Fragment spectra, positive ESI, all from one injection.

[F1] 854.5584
146.9812:47[C2H5NaO4P+] 184.0726:4 218.0181:2 467.2517:3 513.2358:4 649.5172:18 671.4989:100 795.4897:10[C45H73NaO8P+ (loss of C3H9N)] 854.5634:2[precursor]
Call: C48H82NNaO8P+; most likely C48H82NO8P as [M+Na]+. No structure assigned. Class: Glycerophospholipids. Estimated probability 0.91. Retention 51.3 min.

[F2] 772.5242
91.0539:19[C7H7+] 93.0696:25[C7H9+] 95.0853:14[C7H11+] 105.0697:17[C8H9+] 107.0851:9[C8H11+] 119.0850:17[C9H11+] 121.1007:10[C9H13+] 131.0851:15[C10H11+] 133.1007:11[C10H13+] 145.1001:11[C11H13+] 198.0882:47[C6H17NO4P+] 290.2831:28[C20H36N+] 385.2726:100[C25H37O3+] 388.2599:29[C20H39NO4P+]
Call: C45H75NO7P+; most likely C45H74NO7P as [M+H]+. No structure assigned. Class: Glycerophospholipids. Estimated probability 0.95. Retention 51.7 min.

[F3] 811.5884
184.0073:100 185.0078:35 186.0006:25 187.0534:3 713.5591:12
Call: Not annotated. Retention 52.1 min.

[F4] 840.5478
91.0540:36[C7H7+] 93.0696:22[C7H9+] 95.0853:17[C7H11+] 105.0695:24[C8H9+] 107.0852:16[C8H11+] 117.0695:19[C9H9+] 119.0851:32[C9H11+] 121.1008:12[C9H13+] 131.0851:26[C10H11+] 133.1008:17[C10H13+] 145.1006:15[C11H13+] 147.1161:12[C11H15+] 203.1784:13[C15H23+] 699.5319:100[C47H71O4+ (loss of C2H8NO4P)]
Call: phosphatidylethanolamine; PE 44:10; C49H78NO8P; [M+H]+. Retention 52.2 min.

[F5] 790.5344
91.0539:16[C7H7+] 93.0697:11[C7H9+] 95.0853:22[C7H11+] 105.0697:11[C8H9+] 109.1008:15[C8H13+] 117.0694:10[C9H9+] 119.0852:12[C9H11+] 121.1006:13[C9H13+] 131.0850:16[C10H11+] 135.1161:10[C10H15+] 184.0727:14[C5H15NO4P+] 265.2511:15[C18H33O+] 339.2880:15[C21H39O3+] 649.5170:100[C43H69O4+ (loss of C2H8NO4P)]
Call: The ion is C45H77NO8P+. Class: Glycerophospholipids. Estimated probability 1.00. Retention 52.3 min.

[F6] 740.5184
91.0541:9[C7H7+] 95.0854:16[C7H11+] 105.0697:7[C8H9+] 109.1009:10[C8H13+] 119.0852:13[C9H11+] 121.1009:6[C9H13+] 123.1165:6[C9H15+] 133.1008:9[C10H13+] 203.1788:16[C15H23+] 239.2363:10[C16H31O+] 313.2729:100[C19H37O3+] 330.2781:7[C22H36NO+] 367.2833:7[C22H39O4+] 599.5023:94[C39H67O4+ (loss of C2H8NO4P)]
Call: phosphatidylethanolamine; PE 36:4; C41H74NO8P; [M+H]+. Retention 52.7 min.

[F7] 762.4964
95.0854:3 120.9658:40 145.9974:4 164.0079:58[C2H8NNaO4P+] 184.0729:58 185.0765:7 186.0772:6 313.2729:19[C19H37O3+] 415.2212:4 463.2212:6[C23H37NaO6P+] 599.5023:25[C39H67O4+ (loss of C2H7NNaO4P)] 621.4835:100 639.4935:4 719.4598:7[C39H69NaO8P+ (loss of C2H5N)]
Call: The ion is C41H74NNaO8P+. Estimated probability 0.94. Retention 53.0 min.

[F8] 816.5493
91.0539:13[C7H7+] 93.0695:9[C7H9+] 95.0852:11[C7H11+] 105.0697:12[C8H9+] 107.0852:6[C8H11+] 119.0851:15[C9H11+] 121.1007:8[C9H13+] 131.0852:6[C10H11+] 133.1006:10[C10H13+] 184.0726:100[C5H15NO4P+] 203.1785:17[C15H23+] 330.2772:6[C22H36NO+] 389.3038:31[C25H41O3+] 675.5314:35
Call: The ion is C47H79NO8P+. Class: Glycerophospholipids. Estimated probability 1.00. Retention 53.1 min.

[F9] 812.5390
120.9656:10 146.9807:3 164.0076:12 184.0726:100[C5H15NO4P+] 185.0764:20 186.0769:13 207.9970:17 341.3034:11[C21H41O3+] 605.5466:5[C39H73O4+] 627.5314:9[C41H71O4+ (loss of C3H8NO6P)] 629.4843:3 649.5168:8 671.4987:28[C38H72O7P+ (loss of C6H7NO3)] 714.4577:18[C42H67O7P+•]
Call: C44H79NO10P+; most likely C44H78NO10P as [M+H]+. No structure assigned. Class: Glycerophospholipids. Estimated probability 0.98. Retention 53.1 min.

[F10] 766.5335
91.0540:61[C7H7+] 93.0696:48[C7H9+] 95.0853:100[C7H11+] 105.0695:49[C8H9+] 107.0852:32[C8H11+] 109.1008:59[C8H13+] 117.0695:35[C9H9+] 119.0852:57[C9H11+] 121.1007:38[C9H13+] 131.0850:44[C10H11+] 133.1007:39[C10H13+] 135.1163:30[C10H15+] 339.2882:67[C21H39O3+] 625.5162:45[C41H69O4+ (loss of C2H8NO4P)]
Call: The ion is C43H77NO8P+. Class: Glycerophospholipids. Estimated probability 0.99. Retention 53.1 min.

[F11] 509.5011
253.2632:28[C16H33N2+] 254.2471:99[C16H32NO+] 271.2737:48[C16H35N2O+] 281.2944:28[C18H37N2+] 282.2784:100[C18H36NO+] 299.3048:47[C18H39N2O+] 509.5033:4[precursor]
Call: The ion is C32H65N2O2+. Class: Fatty Acyls. Estimated probability 0.99. Retention 53.8 min.

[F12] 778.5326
91.0540:21[C7H7+] 93.0694:18[C7H9+] 95.0852:29[C7H11+] 97.1008:10[C7H13+] 105.0696:16[C8H9+] 107.0851:9[C8H11+] 109.1005:17[C8H13+] 117.0696:10[C9H9+] 119.0852:19[C9H11+] 131.0851:23[C10H11+] 145.1002:13[C11H13+] 264.2677:22[C18H34N+] 327.2871:21[C20H39O3+] 637.5159:100
Call: PE 39:6, C44H76NO8P, [M+H]+; phosphatidylethanolamine by its class-specific fragments. Retention 54.0 min.

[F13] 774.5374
91.0540:17[C7H7+] 93.0697:17[C7H9+] 95.0853:11[C7H11+] 105.0696:13[C8H9+] 107.0853:9[C8H11+] 117.0694:9[C9H9+] 119.0852:15[C9H11+] 131.0851:10[C10H11+] 133.1006:9[C10H13+] 145.1006:9[C11H13+] 198.0882:76[C6H17NO4P+] 292.2989:30[C20H38N+] 385.2726:100[C25H37O3+] 390.2751:27[C20H41NO4P+]
Call: PE O-40:8, C45H76NO7P, [M+H]+ (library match). Retention 54.3 min.

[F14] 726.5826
252.2680:19[C17H34N+] 264.2680:100[C18H34N+] 282.2785:11[C18H36NO+] 300.2890:4 534.5238:4[C35H68NO2+ (loss of C7H12O6)] 546.5237:14[C36H68NO2+ (loss of C6H12O6)] 548.5395:5[C36H70NO2+ (loss of C6H10O6)] 564.5339:4
Call: Lipid: HexCer 18:1;O2/18:1 (C42H79NO8, [M+H]+). Retention 54.6 min.

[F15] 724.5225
95.0853:5[C7H11+] 105.0696:5[C8H9+] 107.0852:4 119.0852:8[C9H11+] 121.1008:5[C9H13+] 129.0542:7[C6H9O3+] 131.0851:4[C10H11+] 133.1008:5[C10H13+] 146.9814:5 203.1788:14[C15H23+] 266.2835:8[C18H36N+] 269.2255:7[C20H29+] 361.2725:100[C23H37O3+] 364.2597:34[C18H39NO4P+]
Call: The ion is C41H75NO7P+. Class: Glycerophospholipids. Estimated probability 1.00. Retention 54.7 min.

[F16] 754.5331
91.0540:11[C7H7+] 93.0696:7[C7H9+] 95.0853:18[C7H11+] 105.0696:9[C8H9+] 109.1008:11[C8H13+] 119.0852:15[C9H11+] 123.1164:8[C9H15+] 133.1007:11[C10H13+] 203.1785:18[C15H23+] 253.2515:9[C17H33O+] 327.2881:100[C20H39O3+] 330.2778:10[C22H36NO+] 381.2982:8[C23H41O4+] 613.5173:78[C40H69O4+ (loss of C2H8NO4P)]
Call: Lipid: PE 37:4 (C42H76NO8P, [M+H]+). Retention 54.8 min.

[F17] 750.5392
91.0540:15[C7H7+] 93.0696:16[C7H9+] 95.0853:19[C7H11+] 105.0696:14[C8H9+] 107.0852:13[C8H11+] 119.0851:23[C9H11+] 121.1008:15[C9H13+] 129.0541:15[C6H9O3+] 133.1007:16[C10H13+] 203.1785:22[C15H23+] 292.2989:20[C20H38N+] 361.2722:100[C23H37O3+] 387.2878:56[C25H39O3+] 390.2751:45[C20H41NO4P+]
Call: The ion is C43H77NO7P+. Class: Glycerophospholipids. Estimated probability 1.00. Retention 55.1 min.

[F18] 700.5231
95.0853:30[C7H11+] 97.1009:13[C7H13+] 109.1009:19[C8H13+] 121.1008:12[C9H13+] 123.1165:12[C9H15+] 135.1163:11[C10H15+] 257.2465:10[C16H33O2+] 266.2834:19[C18H36N+] 292.2992:10[C20H38N+] 311.2569:48[C19H35O3+] 313.2727:100[C19H37O3+] 337.2725:80[C21H37O3+] 364.2599:13[C18H39NO4P+] 388.2598:11[C20H39NO4P+]
Call: C39H75NO7P+; most likely C39H74NO7P as [M+H]+. No structure assigned. Class: Glycerophospholipids. Estimated probability 0.98. Retention 55.1 min.

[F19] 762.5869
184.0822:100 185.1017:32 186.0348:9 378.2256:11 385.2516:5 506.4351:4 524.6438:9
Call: Unknown. Retention 55.3 min.

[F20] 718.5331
95.0854:18[C7H11+] 97.1010:7[C7H13+] 109.1009:12[C8H13+] 121.1008:4 123.1165:6[C9H15+] 135.1164:4[C10H15+] 239.2363:8[C16H31O+] 247.2413:4 265.2519:11[C18H33O+] 282.2785:3 308.2940:5[C20H38NO+] 313.2731:4[C19H37O3+] 339.2883:4[C21H39O3+] 577.5181:100[C37H69O4+ (loss of C2H8NO4P)]
Call: phosphatidylethanolamine; PE 34:1; C39H76NO8P; [M+H]+. Retention 55.4 min.

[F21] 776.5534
91.0540:21[C7H7+] 93.0695:26[C7H9+] 95.0852:23[C7H11+] 105.0696:15[C8H9+] 107.0852:17[C8H11+] 109.1008:10[C8H13+] 119.0851:17[C9H11+] 121.1007:13[C9H13+] 131.0851:13[C10H11+] 133.1007:11[C10H13+] 184.0726:100[C5H15NO4P+] 185.0761:19 292.2987:27[C20H38N+] 387.2881:34[C25H39O3+]
Call: The ion is C45H79NO7P+. Class: Glycerophospholipids. Estimated probability 1.00. Retention 55.4 min.

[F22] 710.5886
252.2679:13[C17H34N+] 264.2679:100[C18H34N+] 282.2784:12[C18H36NO+] 284.2940:3 532.5435:4 548.5391:3
Call: C42H80NO7+; most likely C42H81NO8 as [M+H-H2O]+. No structure assigned. Class: Sphingolipids. Estimated probability 0.99. Retention 55.5 min.

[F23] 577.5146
93.0697:12[C7H9+] 95.0853:100[C7H11+] 97.1009:39[C7H13+] 107.0852:12[C8H11+] 109.1008:67[C8H13+] 111.1165:18[C8H15+] 121.1008:35[C9H13+] 123.1164:31[C9H15+] 135.1164:31[C10H15+] 137.1320:12[C10H17+] 149.1320:16[C11H17+] 239.2360:13[C16H31O+] 265.2516:20[C18H33O+] 577.5173:61[precursor]
Call: The ion is C37H69O4+. Estimated probability 1.00. Retention 55.5 min.

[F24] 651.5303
91.0541:91[C7H7+] 93.0698:62[C7H9+] 95.0854:100[C7H11+] 97.1010:32[C7H13+] 105.0698:58[C8H9+] 107.0854:33[C8H11+] 109.1010:60[C8H13+] 117.0697:58[C9H9+] 119.0853:59[C9H11+] 131.0852:75[C10H11+] 133.1009:33[C10H13+] 145.1009:44[C11H13+] 159.1165:28[C12H15+] 651.5336:38[precursor]
Call: C43H71O4+; most likely C43H72O5 as [M+H-H2O]+. No structure assigned. Class: Glycerolipids. Estimated probability 0.95. Retention 55.6 min.

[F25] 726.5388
95.0853:3 121.1008:2 265.2515:2 290.2834:2 337.2726:40[C21H37O3+] 339.2883:100[C21H39O3+] 388.2598:18[C20H39NO4P+] 390.2750:8[C20H41NO4P+] 585.5217:13[C39H69O3+ (loss of C2H8NO4P)]
Call: C41H77NO7P+; most likely C41H76NO7P as [M+H]+. No structure assigned. Estimated probability 0.96. Retention 55.6 min.

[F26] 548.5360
252.2676:13[C17H34N+] 264.2676:100[C18H34N+] 282.2781:20[C18H36NO+] 284.2940:2
Call: ceramide; Cer 18:1;O2/18:0; C36H71NO3; [M+H-H2O]+. Double-bond positions are not determined. Retention 55.6 min.

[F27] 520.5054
252.2678:14[C17H34N+] 256.2628:2 264.2678:100[C18H34N+] 282.2783:20[C18H36NO+]
Call: Head-group and chain ions give ceramide: Cer 18:1;O2/16:0, C34H67NO3, [M+H-H2O]+. Retention 55.7 min.

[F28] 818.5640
91.0539:10[C7H7+] 93.0696:8[C7H9+] 95.0853:15[C7H11+] 105.0695:9[C8H9+] 109.1009:11[C8H13+] 117.0695:7[C9H9+] 119.0852:10[C9H11+] 121.1007:8[C9H13+] 131.0851:11[C10H11+] 145.1007:7[C11H13+] 184.0728:11[C5H15NO4P+] 293.2830:13[C20H37O+] 367.3198:10[C23H43O3+] 677.5474:100[C45H73O4+ (loss of C2H8NO4P)]
Call: The ion is C47H81NO8P+. Estimated probability 1.00. Retention 55.9 min.

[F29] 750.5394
91.0540:12[C7H7+] 93.0697:13[C7H9+] 95.0853:13[C7H11+] 105.0696:11[C8H9+] 107.0853:10[C8H11+] 119.0852:15[C9H11+] 121.1009:10[C9H13+] 131.0851:10[C10H11+] 133.1008:11[C10H13+] 184.0728:56[C5H15NO4P+] 266.2835:18[C18H36N+] 359.2569:12[C23H35O3+] 364.2599:27[C18H39NO4P+] 387.2882:100[C25H39O3+]
Call: The ion is C43H77NO7P+. Class: Glycerophospholipids. Estimated probability 1.00. Retention 56.1 min.

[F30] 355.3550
95.0853:45[C7H11+] 97.0647:19[C6H9O+] 97.1009:51[C7H13+] 103.0751:100[C5H11O2+] 107.0852:25[C8H11+] 109.1009:34[C8H13+] 111.1166:19[C8H15+] 117.0906:38[C6H13O2+] 121.1008:37[C9H13+] 125.0957:32[C8H13O+] 135.1163:39[C10H15+] 139.1113:28[C9H15O+] 149.1319:32[C11H17+] 285.0083:21
Call: The ion is C23H47O2+. Class: Fatty Acyls. Estimated probability 0.99. Retention 56.1 min.

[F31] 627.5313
91.0540:25[C7H7+] 93.0696:15[C7H9+] 95.0853:41[C7H11+] 97.1009:14[C7H13+] 105.0696:22[C8H9+] 109.1008:23[C8H13+] 119.0852:28[C9H11+] 121.1008:11[C9H13+] 123.1164:13[C9H15+] 133.1007:22[C10H13+] 203.1786:22[C15H23+] 341.3036:100[C21H41O3+] 395.3145:11[C24H43O4+] 627.5327:32[precursor]
Call: C41H71O4+; most likely C41H72O5 as [M+H-H2O]+. No structure assigned. Estimated probability 0.95. Retention 56.1 min.

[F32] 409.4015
95.0853:100[C7H11+] 97.1009:50[C7H13+] 103.0750:24[C5H11O2+] 109.1008:68[C8H13+] 111.1165:24[C8H15+] 121.1007:14[C9H13+] 123.1164:33[C9H15+] 125.0956:13[C8H13O+] 135.1163:18[C10H15+] 137.1321:11[C10H17+] 139.1111:12[C9H15O+] 149.1318:14[C11H17+] 355.3560:52[C23H47O2+ (loss of C4H6)] 409.4019:16[precursor]
Call: Formula only (level 4): C27H52O2, [M+H]+. Retention 56.2 min.

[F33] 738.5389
91.0539:12[C7H7+] 93.0696:10[C7H9+] 95.0852:12[C7H11+] 105.0695:11[C8H9+] 107.0851:9[C8H11+] 119.0851:19[C9H11+] 121.1006:12[C9H13+] 129.0541:14[C6H9O3+] 133.1007:13[C10H13+] 203.1784:23[C15H23+] 269.2253:10[C20H29+] 280.2986:24[C19H38N+] 361.2721:100[C23H37O3+] 378.2752:44[C19H41NO4P+]
Call: The ion is C42H77NO7P+. Estimated probability 1.00. Retention 56.5 min.

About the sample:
Organism or sample type: Mus musculus
Mass spectrometer: LTQ Orbitrap Velos
Method: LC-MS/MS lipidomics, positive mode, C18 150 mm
Extract: MPLEx chloroform/methanol, lipid phase
Time: 2 days
Treatment: West Nile virus E218A mutant
Material: brain cortex
Strain: C57BL/6J
Dataset: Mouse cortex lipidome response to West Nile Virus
Tags: omics, lipidomics, WNV
